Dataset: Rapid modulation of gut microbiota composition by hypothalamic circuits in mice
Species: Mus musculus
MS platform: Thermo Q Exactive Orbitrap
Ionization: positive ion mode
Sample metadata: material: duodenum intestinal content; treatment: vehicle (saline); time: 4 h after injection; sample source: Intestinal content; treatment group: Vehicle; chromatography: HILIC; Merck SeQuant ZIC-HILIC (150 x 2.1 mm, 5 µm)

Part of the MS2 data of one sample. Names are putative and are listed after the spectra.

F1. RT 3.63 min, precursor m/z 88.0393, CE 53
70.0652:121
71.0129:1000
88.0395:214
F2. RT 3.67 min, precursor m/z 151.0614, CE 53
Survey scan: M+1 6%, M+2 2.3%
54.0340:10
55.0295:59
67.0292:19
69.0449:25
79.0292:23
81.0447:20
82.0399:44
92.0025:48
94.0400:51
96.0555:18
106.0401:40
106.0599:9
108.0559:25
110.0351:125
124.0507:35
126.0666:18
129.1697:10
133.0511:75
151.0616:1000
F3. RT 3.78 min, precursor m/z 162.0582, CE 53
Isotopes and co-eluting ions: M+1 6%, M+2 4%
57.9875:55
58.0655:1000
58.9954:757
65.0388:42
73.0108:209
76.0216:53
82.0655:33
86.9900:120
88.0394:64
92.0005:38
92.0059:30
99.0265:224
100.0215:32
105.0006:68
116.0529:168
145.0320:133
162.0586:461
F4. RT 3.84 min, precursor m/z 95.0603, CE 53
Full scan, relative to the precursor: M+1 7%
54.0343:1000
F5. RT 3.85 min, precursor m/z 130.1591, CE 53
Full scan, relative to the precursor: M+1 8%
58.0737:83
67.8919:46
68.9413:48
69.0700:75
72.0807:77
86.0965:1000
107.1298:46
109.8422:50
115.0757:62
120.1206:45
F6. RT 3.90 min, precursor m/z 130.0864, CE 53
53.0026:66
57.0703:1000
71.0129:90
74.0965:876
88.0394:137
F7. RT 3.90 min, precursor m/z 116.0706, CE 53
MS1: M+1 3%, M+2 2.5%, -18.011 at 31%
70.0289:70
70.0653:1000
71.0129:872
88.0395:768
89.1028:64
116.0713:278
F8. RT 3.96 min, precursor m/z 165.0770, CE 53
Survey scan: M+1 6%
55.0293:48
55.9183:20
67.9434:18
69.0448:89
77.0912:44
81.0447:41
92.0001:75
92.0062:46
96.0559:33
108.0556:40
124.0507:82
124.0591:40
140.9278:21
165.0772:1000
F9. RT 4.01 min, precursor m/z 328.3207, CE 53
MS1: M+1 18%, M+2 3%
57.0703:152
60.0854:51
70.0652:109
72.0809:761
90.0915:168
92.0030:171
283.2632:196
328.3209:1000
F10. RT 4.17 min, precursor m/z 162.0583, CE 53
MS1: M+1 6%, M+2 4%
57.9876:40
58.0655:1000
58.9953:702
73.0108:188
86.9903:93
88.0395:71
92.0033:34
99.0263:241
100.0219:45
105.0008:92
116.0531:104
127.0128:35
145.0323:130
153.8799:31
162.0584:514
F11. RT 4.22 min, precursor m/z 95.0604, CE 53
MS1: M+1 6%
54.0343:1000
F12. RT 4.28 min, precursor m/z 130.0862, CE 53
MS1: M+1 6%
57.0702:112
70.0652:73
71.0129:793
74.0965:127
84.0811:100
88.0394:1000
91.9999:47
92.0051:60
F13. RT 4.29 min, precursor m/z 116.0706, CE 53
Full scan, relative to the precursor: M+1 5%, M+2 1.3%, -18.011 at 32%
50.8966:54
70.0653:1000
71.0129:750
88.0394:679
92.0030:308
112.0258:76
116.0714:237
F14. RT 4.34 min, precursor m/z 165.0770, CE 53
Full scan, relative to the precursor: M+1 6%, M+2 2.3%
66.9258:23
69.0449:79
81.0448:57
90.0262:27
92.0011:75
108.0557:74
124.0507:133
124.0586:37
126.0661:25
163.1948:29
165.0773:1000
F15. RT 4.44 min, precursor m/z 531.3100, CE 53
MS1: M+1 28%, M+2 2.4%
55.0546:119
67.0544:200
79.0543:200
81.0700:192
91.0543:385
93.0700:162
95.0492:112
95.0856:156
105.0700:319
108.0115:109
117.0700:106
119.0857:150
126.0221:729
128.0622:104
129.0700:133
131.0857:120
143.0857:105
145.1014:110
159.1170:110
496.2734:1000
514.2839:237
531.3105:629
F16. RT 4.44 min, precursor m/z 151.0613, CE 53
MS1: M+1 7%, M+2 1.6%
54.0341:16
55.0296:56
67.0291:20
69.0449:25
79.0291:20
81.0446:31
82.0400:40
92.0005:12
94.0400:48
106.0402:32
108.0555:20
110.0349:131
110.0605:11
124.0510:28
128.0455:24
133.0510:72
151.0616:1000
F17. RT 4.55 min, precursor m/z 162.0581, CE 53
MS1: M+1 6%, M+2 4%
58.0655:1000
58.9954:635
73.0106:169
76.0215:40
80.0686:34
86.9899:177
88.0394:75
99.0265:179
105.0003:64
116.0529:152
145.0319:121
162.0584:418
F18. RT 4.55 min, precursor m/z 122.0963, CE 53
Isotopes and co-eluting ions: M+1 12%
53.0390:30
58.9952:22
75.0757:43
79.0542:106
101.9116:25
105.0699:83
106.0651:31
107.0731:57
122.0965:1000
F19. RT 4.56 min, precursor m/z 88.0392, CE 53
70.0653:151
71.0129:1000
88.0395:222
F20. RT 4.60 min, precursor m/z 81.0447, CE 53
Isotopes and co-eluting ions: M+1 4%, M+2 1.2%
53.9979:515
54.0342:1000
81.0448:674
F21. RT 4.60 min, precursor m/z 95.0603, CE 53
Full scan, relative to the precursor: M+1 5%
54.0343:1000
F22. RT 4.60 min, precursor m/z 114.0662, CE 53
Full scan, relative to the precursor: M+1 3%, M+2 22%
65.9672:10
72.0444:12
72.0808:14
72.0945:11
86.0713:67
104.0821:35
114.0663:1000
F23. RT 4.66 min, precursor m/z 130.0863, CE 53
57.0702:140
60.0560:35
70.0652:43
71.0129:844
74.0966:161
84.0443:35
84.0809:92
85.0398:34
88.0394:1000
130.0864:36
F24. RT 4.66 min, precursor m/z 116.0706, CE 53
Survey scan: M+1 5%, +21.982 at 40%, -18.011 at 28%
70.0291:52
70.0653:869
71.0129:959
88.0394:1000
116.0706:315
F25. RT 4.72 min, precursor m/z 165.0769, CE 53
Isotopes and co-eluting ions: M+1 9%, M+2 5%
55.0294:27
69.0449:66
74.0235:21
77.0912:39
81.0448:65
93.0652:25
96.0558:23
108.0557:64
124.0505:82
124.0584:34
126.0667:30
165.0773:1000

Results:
F1 (88.0393): Composition C3H6NO2+; not identified further.
Peak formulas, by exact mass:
71.0129: C3H3O2+ loss of NH3
88.0395: C3H6NO2+ precursor
F2 (151.0614): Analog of Hypoxanthine (O=c1[nH]cnc2[nH]cnc12); mass difference +14.0157, +CH2. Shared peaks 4, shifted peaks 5. Formula C6H6N4O, [M+H]+. Treat the relationship as a lead only.
Peak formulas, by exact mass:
54.0340: C3H4N+ loss of C3H3N3O
55.0295: C2H3N2+ loss of C4H4N2O
67.0292: C3H3N2+ loss of C3H4N2O
69.0449: C3H5N2+ loss of C3H2N2O
79.0292: C4H3N2+ loss of C2H4N2O
81.0447: C4H5N2+ loss of C2H2N2O
82.0399: C3H4N3+ loss of C3H3NO
94.0400: C4H4N3+ loss of C2H3NO
96.0555: C4H6N3+ loss of C2HNO
106.0401: C5H4N3+ loss of CH3NO
108.0559: C5H6N3+ loss of HNCO
110.0351: C4H4N3O+ loss of C2H3N
124.0507: C5H6N3O+ loss of HCN
133.0511: C6H5N4+ loss of H2O
151.0616: C6H7N4O+ precursor
F3 (162.0582): C6H12NO2S+; most likely C6H11NO2S as [M+H]+. No structure assigned.
Peak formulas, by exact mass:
58.0655: C3H8N+
58.9954: C2H3S+
65.0388: C5H5+ loss of CH7NO2S
73.0108: C3H5S+ loss of C3H7NO2
76.0216: C2H6NS+ loss of C4H6O2
86.9900: C3H3OS+ loss of C3H9NO
88.0394: C3H6NO2+ loss of C3H6S
99.0265: C5H7S+ loss of CH5NO2
105.0006: C3H5O2S+ loss of C3H7N
116.0529: C5H10NS+ loss of CH2O2
145.0320: C6H9O2S+ loss of NH3
162.0586: C6H12NO2S+ precursor
Chance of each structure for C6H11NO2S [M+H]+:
CC1(C)NC(C(=O)O)CS1 (0.29)
2-ethyl-1,3-thiazolidine-4-carboxylic acid, CCC1NC(C(=O)O)CS1 (0.24)
6-methylthiomorpholine-3-carboxylic acid, CC1CNC(C(=O)O)CS1 (0.04)
something else (0.43)
F4 (95.0603): Composition C5H7N2+; not identified further.
Peak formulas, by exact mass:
54.0343: C3H4N+ loss of C2H3N
F5 (130.1591): Composition C8H20N+; not identified further.
Peak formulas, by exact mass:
69.0700: C5H9+ loss of C3H11N
72.0807: C4H10N+ loss of C4H10
86.0965: C5H12N+ loss of C3H8
F6 (130.0864): Composition C6H12NO2+; not identified further.
Peak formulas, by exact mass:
53.0026: C3HO+ loss of C3H11NO
57.0703: C4H9+ loss of C2H3NO2
71.0129: C3H3O2+ loss of C3H9N
74.0965: C4H12N+ loss of C2O2
88.0394: C3H6NO2+ loss of C3H6
F7 (116.0706): C5H10NO2+; most likely C5H9NO2 as [M+H]+. No structure assigned.
Peak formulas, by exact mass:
70.0289: C3H4NO+ loss of C2H6O
70.0653: C4H8N+ loss of CH2O2
71.0129: C3H3O2+ loss of C2H7N
88.0395: C3H6NO2+ loss of C2H4
116.0713: C5H10NO2+ precursor
F8 (165.0770): Composition C7H9N4O+; not identified further.
Peak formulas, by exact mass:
55.0293: C2H3N2+
69.0448: C3H5N2+ loss of C4H4N2O
81.0447: C4H5N2+ loss of C3H4N2O
92.0001: C4N2O+•
96.0559: C4H6N3+ loss of C3H3NO
108.0556: C5H6N3+ loss of C2H3NO
124.0507: C5H6N3O+ loss of C2H3N
165.0772: C7H9N4O+ precursor
F9 (328.3207): C20H42NO2+; most likely C20H41NO2 as [M+H]+. No structure assigned. Class: Fatty Acyls.
Peak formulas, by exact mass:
57.0703: C4H9+
70.0652: C4H8N+
72.0809: C4H10N+
90.0915: C4H12NO+
283.2632: C18H35O2+ loss of C2H7N
328.3209: C20H42NO2+ precursor
Chance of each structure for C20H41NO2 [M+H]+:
2-(dimethylamino)ethyl hexadecanoate, CCCCCCCCCCCCCCCC(=O)OCCN(C)C (0.16)
1-(dimethylamino)ethyl hexadecanoate, CCCCCCCCCCCCCCCC(=O)OC(C)N(C)C (0.09)
something else (0.75)
F10 (162.0583): C6H12NO2S+; most likely C6H11NO2S as [M+H]+. No structure assigned.
Peak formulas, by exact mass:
58.0655: C3H8N+
58.9953: C2H3S+
73.0108: C3H5S+ loss of C3H7NO2
86.9903: C3H3OS+ loss of C3H9NO
88.0395: C3H6NO2+ loss of C3H6S
99.0263: C5H7S+ loss of CH5NO2
100.0219: C4H6NS+ loss of C2H6O2
105.0008: C3H5O2S+ loss of C3H7N
116.0531: C5H10NS+ loss of CH2O2
145.0323: C6H9O2S+ loss of NH3
162.0584: C6H12NO2S+ precursor
Chance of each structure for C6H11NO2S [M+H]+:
CC1(C)NC(C(=O)O)CS1 (0.29)
2-ethyl-1,3-thiazolidine-4-carboxylic acid, CCC1NC(C(=O)O)CS1 (0.24)
6-methylthiomorpholine-3-carboxylic acid, CC1CNC(C(=O)O)CS1 (0.04)
something else (0.43)
F11 (95.0604): Composition C5H7N2+; not identified further.
Peak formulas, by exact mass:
54.0343: C3H4N+ loss of C2H3N
F12 (130.0862): C6H12NO2+; most likely C6H11NO2 as [M+H]+. No structure assigned.
Peak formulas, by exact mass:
57.0702: C4H9+ loss of C2H3NO2
70.0652: C4H8N+ loss of C2H4O2
71.0129: C3H3O2+ loss of C3H9N
74.0965: C4H12N+ loss of C2O2
84.0811: C5H10N+ loss of CH2O2
88.0394: C3H6NO2+ loss of C3H6
Chance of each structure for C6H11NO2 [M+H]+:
CC(C)NC(=O)C=CO (in silico) (0.09)
3-propoxyprop-2-enamide, CCCOC=CC(N)=O (0.03)
3-hydroxy-N-propylprop-2-enamide, CCCNC(=O)C=CO (0.03)
something else (0.85)
F13 (116.0706): C5H10NO2+; most likely C5H9NO2 as [M+H]+. No structure assigned.
Peak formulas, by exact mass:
70.0653: C4H8N+ loss of CH2O2
71.0129: C3H3O2+ loss of C2H7N
88.0394: C3H6NO2+ loss of C2H4
116.0714: C5H10NO2+ precursor
F14 (165.0770): Composition C7H9N4O+; not identified further.
Peak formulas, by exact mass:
69.0449: C3H5N2+ loss of C4H4N2O
81.0448: C4H5N2+ loss of C3H4N2O
92.0011: C4N2O+•
108.0557: C5H6N3+ loss of C2H3NO
124.0507: C5H6N3O+ loss of C2H3N
126.0661: C5H8N3O+ loss of C2HN
165.0773: C7H9N4O+ precursor
F15 (531.3100): C26H47N2O7S+ fits the precursor and fragments; [M+NH4]+ of C26H43NO7S. Structure not assigned.
Peak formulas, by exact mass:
55.0546: C4H7+
67.0544: C5H7+
79.0543: C6H7+
81.0700: C6H9+
91.0543: C7H7+
93.0700: C7H9+
95.0492: C6H7O+
95.0856: C7H11+
105.0700: C8H9+
108.0115: C2H6NO2S+
117.0700: C9H9+
119.0857: C9H11+
126.0221: C2H8NO3S+
128.0622: C10H8+•
129.0700: C10H9+
131.0857: C10H11+
143.0857: C11H11+
145.1014: C11H13+
159.1170: C12H15+
496.2734: C26H42NO6S+ loss of H2O + NH3
514.2839: C26H44NO7S+ loss of NH3
531.3105: C26H47N2O7S+ precursor
F16 (151.0613): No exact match. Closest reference: Hypoxanthine, O=c1[nH]cnc2[nH]cnc12 ([M+H]+ 137.0458), shifted by +14.0157 (+CH2). (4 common, 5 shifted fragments) Ion C6H7N4O+, neutral C6H6N4O. The formula is firmer than the structure.
Peak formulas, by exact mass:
54.0341: C3H4N+ loss of C3H3N3O
55.0296: C2H3N2+ loss of C4H4N2O
67.0291: C3H3N2+ loss of C3H4N2O
69.0449: C3H5N2+ loss of C3H2N2O
79.0291: C4H3N2+ loss of C2H4N2O
81.0446: C4H5N2+ loss of C2H2N2O
82.0400: C3H4N3+ loss of C3H3NO
94.0400: C4H4N3+ loss of C2H3NO
106.0402: C5H4N3+ loss of CH3NO
108.0555: C5H6N3+ loss of HNCO
110.0349: C4H4N3O+ loss of C2H3N
124.0510: C5H6N3O+ loss of HCN
133.0510: C6H5N4+ loss of H2O
151.0616: C6H7N4O+ precursor
F17 (162.0581): C6H12NO2S+; most likely C6H11NO2S as [M+H]+. No structure assigned. Class: Carboxylic acids and derivatives.
Peak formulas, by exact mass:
58.0655: C3H8N+
58.9954: C2H3S+
73.0106: C3H5S+ loss of C3H7NO2
86.9899: C3H3OS+ loss of C3H9NO
88.0394: C3H6NO2+ loss of C3H6S
99.0265: C5H7S+ loss of CH5NO2
105.0003: C3H5O2S+ loss of C3H7N
116.0529: C5H10NS+ loss of CH2O2
145.0319: C6H9O2S+ loss of NH3
162.0584: C6H12NO2S+ precursor
Chance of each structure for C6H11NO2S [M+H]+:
CC1(C)NC(C(=O)O)CS1 (0.29)
2-ethyl-1,3-thiazolidine-4-carboxylic acid, CCC1NC(C(=O)O)CS1 (0.24)
6-methylthiomorpholine-3-carboxylic acid, CC1CNC(C(=O)O)CS1 (0.04)
something else (0.43)
F18 (122.0963): C8H12N+; most likely C8H11N as [M+H]+. No structure assigned.
Peak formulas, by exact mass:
53.0390: C4H5+ loss of C4H7N
79.0542: C6H7+ loss of C2H5N
105.0699: C8H9+ loss of NH3
106.0651: C7H8N+ loss of CH4
107.0731: C7H9N+•
122.0965: C8H12N+ precursor
Chance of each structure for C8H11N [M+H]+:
2,4,6-Trimethylpyridine, Cc1cc(C)nc(C)c1 (0.35)
3,5-Xylidine, Cc1cc(C)cc(N)c1 (0.04)
2,3,6-trimethylpyridine, Cc1ccc(C)c(C)n1 (0.03)
something else (0.58)
F19 (88.0392): Composition C3H6NO2+; not identified further.
Peak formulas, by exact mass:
71.0129: C3H3O2+ loss of NH3
88.0395: C3H6NO2+ precursor
F20 (81.0447): C4H5N2+; most likely C4H4N2 as [M+H]+. No structure assigned.
Peak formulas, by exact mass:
54.0342: C3H4N+ loss of HCN
81.0448: C4H5N2+ precursor
Chance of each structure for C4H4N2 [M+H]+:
Pyrimidine, c1cncnc1 (0.30)
Pyrazine, c1cnccn1 (0.17)
Succinonitrile, N#CCCC#N (0.09)
Pyridazine, c1ccnnc1 (0.08)
cyclobut-3-ene-1,2-diimine, N=c1ccc1=N (0.06)
something else (0.30)
F21 (95.0603): Composition C5H7N2+; not identified further.
Peak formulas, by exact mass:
54.0343: C3H4N+ loss of C2H3N
F22 (114.0662): Composition C4H8N3O+; not identified further.
Peak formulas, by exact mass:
72.0444: C3H6NO+ loss of CH2N2
86.0713: C3H8N3+ loss of CO
114.0663: C4H8N3O+ precursor
Chance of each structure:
Creatinine, Cn1cc(O)nc1N as [M+H]+ (0.14)
Creatine, CN(CC(=O)O)C(=N)N as [M+H-H2O]+ (0.12)
something else (0.74)
F23 (130.0863): C6H12NO2+; most likely C6H11NO2 as [M+H]+. No structure assigned.
Peak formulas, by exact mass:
57.0702: C4H9+ loss of C2H3NO2
70.0652: C4H8N+ loss of C2H4O2
71.0129: C3H3O2+ loss of C3H9N
74.0966: C4H12N+ loss of C2O2
84.0809: C5H10N+ loss of CH2O2
88.0394: C3H6NO2+ loss of C3H6
130.0864: C6H12NO2+ precursor
Chance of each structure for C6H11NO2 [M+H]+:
CC(C)NC(=O)C=CO (in silico) (0.09)
3-propoxyprop-2-enamide, CCCOC=CC(N)=O (0.03)
3-hydroxy-N-propylprop-2-enamide, CCCNC(=O)C=CO (0.03)
something else (0.85)
F24 (116.0706): C5H10NO2+; most likely C5H9NO2 as [M+H]+. No structure assigned.
Peak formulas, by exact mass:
70.0291: C3H4NO+ loss of C2H6O
70.0653: C4H8N+ loss of CH2O2
71.0129: C3H3O2+ loss of C2H7N
88.0394: C3H6NO2+ loss of C2H4
116.0706: C5H10NO2+ precursor
F25 (165.0769): Composition C7H9N4O+; not identified further.
Peak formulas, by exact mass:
55.0294: C2H3N2+
69.0449: C3H5N2+ loss of C4H4N2O
81.0448: C4H5N2+ loss of C3H4N2O
96.0558: C4H6N3+ loss of C3H3NO
108.0557: C5H6N3+ loss of C2H3NO
124.0505: C5H6N3O+ loss of C2H3N
126.0667: C5H8N3O+ loss of C2HN
165.0773: C7H9N4O+ precursor
